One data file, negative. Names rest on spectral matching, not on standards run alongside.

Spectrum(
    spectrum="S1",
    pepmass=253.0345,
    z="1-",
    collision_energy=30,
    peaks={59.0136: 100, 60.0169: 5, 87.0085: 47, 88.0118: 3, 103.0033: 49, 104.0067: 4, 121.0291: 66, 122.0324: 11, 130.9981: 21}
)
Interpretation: The ion is C11H9O7-. Likely class: Benzene and substituted derivatives. RT 2.4 min.
Peak formulas, by exact mass: 59.0136 C2H3O2-; 87.0085 C3H3O3-; 103.0033 C3H3O4-; 121.0291 C7H5O2-; 130.9981 C4H3O5-

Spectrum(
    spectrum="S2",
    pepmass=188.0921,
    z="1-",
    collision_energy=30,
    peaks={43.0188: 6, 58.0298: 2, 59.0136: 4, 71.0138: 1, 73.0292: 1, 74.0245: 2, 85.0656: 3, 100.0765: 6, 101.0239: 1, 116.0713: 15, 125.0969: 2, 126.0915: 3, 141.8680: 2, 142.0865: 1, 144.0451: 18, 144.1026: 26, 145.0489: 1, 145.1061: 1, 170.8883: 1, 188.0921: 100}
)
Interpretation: The ion is C8H14NO4-. Likely class: Carboxylic acids and derivatives. RT 2.4 min.
Peak formulas, by exact mass: 43.0188 C2H3O-; 58.0298 C2H4NO-; 59.0136 C2H3O2-; 73.0292 C3H5O2-; 74.0245 C2H4NO2-; 85.0656 C5H9O-; 100.0765 C5H10NO-; 101.0239 C4H5O3-; 116.0713 C5H10NO2-; 126.0915 C7H12NO-; 142.0865 C7H12NO2-; 144.1026 C7H14NO2-; 188.0921 precursor

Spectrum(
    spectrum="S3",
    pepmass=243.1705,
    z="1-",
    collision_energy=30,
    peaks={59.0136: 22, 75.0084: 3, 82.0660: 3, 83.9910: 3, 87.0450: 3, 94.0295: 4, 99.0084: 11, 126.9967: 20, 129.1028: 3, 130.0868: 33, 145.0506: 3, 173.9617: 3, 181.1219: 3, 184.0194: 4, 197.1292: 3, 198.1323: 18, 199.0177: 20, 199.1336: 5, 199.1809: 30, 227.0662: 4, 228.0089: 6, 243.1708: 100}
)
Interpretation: Ion C12H23N2O3-, likely [M-H]- of C12H24N2O3; structure open. Likely class: Carboxylic acids and derivatives. RT 2.4 min.
Peak formulas, by exact mass: 59.0136 C2H3O2-; 75.0084 C2H3O3-; 82.0660 C5H8N-; 87.0450 C4H7O2-; 94.0295 C5H4NO-; 99.0084 C4H3O3-; 129.1028 C6H13N2O-; 130.0868 C6H12NO2-; 181.1219 C11H17O2-; 197.1292 C10H17N2O2-; 199.1809 C11H23N2O-; 243.1708 precursor

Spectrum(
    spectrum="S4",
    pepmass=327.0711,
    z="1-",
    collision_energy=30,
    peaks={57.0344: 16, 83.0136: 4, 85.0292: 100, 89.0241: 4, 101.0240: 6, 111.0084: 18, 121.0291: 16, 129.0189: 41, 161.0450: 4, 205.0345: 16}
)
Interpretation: Ion C14H15O9-, likely [M-H]- of C14H16O9; structure open. RT 2.4 min.
Peak formulas, by exact mass: 57.0344 C3H5O-; 85.0292 C4H5O2-; 89.0241 C3H5O3-; 101.0240 C4H5O3-; 111.0084 C5H3O3-; 121.0291 C7H5O2-; 129.0189 C5H5O4-; 205.0345 C7H9O7-

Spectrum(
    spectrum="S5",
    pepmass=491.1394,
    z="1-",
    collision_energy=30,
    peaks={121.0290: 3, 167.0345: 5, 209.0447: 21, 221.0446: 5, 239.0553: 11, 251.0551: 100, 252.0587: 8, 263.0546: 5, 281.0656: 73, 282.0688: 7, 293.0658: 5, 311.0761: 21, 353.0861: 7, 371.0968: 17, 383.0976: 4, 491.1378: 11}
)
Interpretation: The ion is C20H27O14-. Likely class: Organooxygen compounds. RT 2.4 min.
Peak formulas, by exact mass: 167.0345 C8H7O4-; 209.0447 C10H9O5-; 221.0446 C11H9O5-; 239.0553 C11H11O6-; 251.0551 C12H11O6-; 263.0546 C13H11O6-; 281.0656 C13H13O7-; 293.0658 C14H13O7-; 311.0761 C14H15O8-; 353.0861 C16H17O9-; 371.0968 C16H19O10-; 491.1378 precursor

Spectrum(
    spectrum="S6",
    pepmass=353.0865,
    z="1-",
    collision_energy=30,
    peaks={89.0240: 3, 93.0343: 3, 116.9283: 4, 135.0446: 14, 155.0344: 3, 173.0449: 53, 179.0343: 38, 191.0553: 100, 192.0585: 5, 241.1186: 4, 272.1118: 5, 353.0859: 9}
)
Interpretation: Putatively Cryptochlorogenic acid (C16H18O9, [M-H]-): O=C(C=Cc1ccc(O)c(O)c1)OC1C(O)CC(O)(C(=O)O)CC1O No standard was run, so an isomer is possible. Class: Organic oxygen compounds / Organooxygen compounds. RT 2.4 min.
Peak formulas, by exact mass: 93.0343 C6H5O-; 135.0446 C8H7O2-; 155.0344 C7H7O4-; 173.0449 C7H9O5-; 179.0343 C9H7O4- caffeate; 191.0553 C7H11O6- quinate; 353.0859 precursor

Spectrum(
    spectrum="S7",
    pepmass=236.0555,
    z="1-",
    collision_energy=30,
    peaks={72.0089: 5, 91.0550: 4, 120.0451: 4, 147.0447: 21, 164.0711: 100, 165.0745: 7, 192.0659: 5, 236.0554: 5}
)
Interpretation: The ion is C11H10NO5-. Likely class: Carboxylic acids and derivatives. RT 2.4 min.
Peak formulas, by exact mass: 72.0089 C2H2NO2-; 120.0451 C7H6NO-; 147.0447 C9H7O2-; 164.0711 C9H10NO2-; 192.0659 C10H10NO3-; 236.0554 precursor

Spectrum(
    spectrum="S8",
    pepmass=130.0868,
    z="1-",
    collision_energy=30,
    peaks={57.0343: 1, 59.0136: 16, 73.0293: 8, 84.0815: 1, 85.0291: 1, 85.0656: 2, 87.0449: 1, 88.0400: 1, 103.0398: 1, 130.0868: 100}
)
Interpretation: The ion is C6H12NO2-. RT 2.4 min.
Peak formulas, by exact mass: 59.0136 C2H3O2-; 73.0293 C3H5O2-; 85.0291 C4H5O2-; 85.0656 C5H9O-; 87.0449 C4H7O2-; 88.0400 C3H6NO2-; 130.0868 precursor

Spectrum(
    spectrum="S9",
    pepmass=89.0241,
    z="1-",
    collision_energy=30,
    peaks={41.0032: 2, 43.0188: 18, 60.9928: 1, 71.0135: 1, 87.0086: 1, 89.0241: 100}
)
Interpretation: The ion is C3H5O3-. RT 2.4 min.
Peak formulas, by exact mass: 41.0032 C2HO-; 43.0188 C2H3O-; 71.0135 C3H3O2-; 89.0241 precursor

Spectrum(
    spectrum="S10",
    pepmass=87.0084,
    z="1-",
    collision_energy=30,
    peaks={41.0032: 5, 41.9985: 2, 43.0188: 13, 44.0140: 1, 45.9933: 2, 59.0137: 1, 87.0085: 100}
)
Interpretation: The ion is C3H3O3-. RT 2.4 min.
Peak formulas, by exact mass: 41.0032 C2HO-; 43.0188 C2H3O-; 59.0137 C2H3O2-; 87.0085 precursor

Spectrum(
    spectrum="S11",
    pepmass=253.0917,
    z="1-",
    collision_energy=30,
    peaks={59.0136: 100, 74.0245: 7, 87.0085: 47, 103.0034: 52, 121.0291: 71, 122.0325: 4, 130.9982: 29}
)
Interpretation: The ion is C9H17O8-. RT 2.4 min.
Structure candidates for C7H14O6 [M+CH3COO]-, most likely first: 10% Quebrachitol, COC1C(O)C(O)C(O)C(O)C1O; 4% Methyl beta-galactoside, COC1OC(CO)C(O)C(O)C1O; 86% something else
Peak formulas, by exact mass: 59.0136 C2H3O2-; 87.0085 C3H3O3-; 103.0034 C3H3O4-; 121.0291 C7H5O2-; 130.9982 C4H3O5-

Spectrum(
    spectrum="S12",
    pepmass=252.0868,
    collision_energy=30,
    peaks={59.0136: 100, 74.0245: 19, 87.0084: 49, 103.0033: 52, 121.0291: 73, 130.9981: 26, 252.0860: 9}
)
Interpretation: No confident match or formula. RT 2.4 min.

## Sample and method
Source: Medicago sativa (alfalfa silage)
Mass spectrometer: Thermo Orbitrap Exploris 120
Treatment: no inoculation (water spray control)
Material: alfalfa silage
Method: negative mode
Run details: factor: No inoculation; chromatography: Reversed phase; Phenomenex Kinetex HILIC (50 x 2.1 mm, 2.6 μm)
Dataset: Silage-derived flavonoids reprogram rumen microbiota to improve milk fat synthesis via rumen-mammary gland axis
Repository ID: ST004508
